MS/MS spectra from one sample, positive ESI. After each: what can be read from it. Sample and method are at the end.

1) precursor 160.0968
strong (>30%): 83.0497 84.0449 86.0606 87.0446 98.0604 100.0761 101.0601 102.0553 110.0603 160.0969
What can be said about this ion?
The ion is C7H14NO3+. Eluted at 0.6 min.
Peaks: 83.0497 = C5H7O+ loss of C2H7NO2 | 84.0449 = C4H6NO+ loss of C3H8O2 | 86.0606 = C4H8NO+ loss of C3H6O2 | 87.0446 = C4H7O2+ loss of C3H7NO | 98.0604 = C5H8NO+ loss of C2H6O2 | 100.0761 = C5H10NO+ loss of C2H4O2 | 101.0601 = C5H9O2+ loss of C2H5NO | 102.0553 = C4H8NO2+ loss of C3H6O | 110.0603 = C6H8NO+ loss of CH6O2 | 160.0969 = C7H14NO3+ (precursor)

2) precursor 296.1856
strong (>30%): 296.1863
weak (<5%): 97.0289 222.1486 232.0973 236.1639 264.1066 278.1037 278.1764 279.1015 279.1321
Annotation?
The ion is C16H26NO4+. Eluted at 0.7 min.
Peaks: 97.0289 = C5H5O2+ | 222.1486 = C13H20NO2+ loss of C3H6O2 | 278.1764 = C16H24NO3+ loss of H2O | 296.1863 = C16H26NO4+ (precursor)

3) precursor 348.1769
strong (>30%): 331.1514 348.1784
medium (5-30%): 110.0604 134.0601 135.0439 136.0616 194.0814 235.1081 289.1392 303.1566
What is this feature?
Tentative composition C14H26N3O7+. Eluted at 0.9 min.
Peaks: 110.0604 = C6H8NO+ | 134.0601 = C8H8NO+ | 135.0439 = C8H7O2+ | 136.0616 = C4H10NO4+ | 235.1081 = C12H15N2O3+ | 289.1392 = C12H21N2O6+ loss of C2H5NO | 303.1566 = C13H23N2O6+ loss of CH3NO | 331.1514 = C14H23N2O7+ loss of NH3 | 348.1784 = C14H26N3O7+ (precursor)

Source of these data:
Source given for the study: environmental samples
Instrument: Q Exactive
Preparation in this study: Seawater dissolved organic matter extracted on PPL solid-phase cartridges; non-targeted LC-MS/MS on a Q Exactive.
Extract: PPL solid-phase extraction
Material: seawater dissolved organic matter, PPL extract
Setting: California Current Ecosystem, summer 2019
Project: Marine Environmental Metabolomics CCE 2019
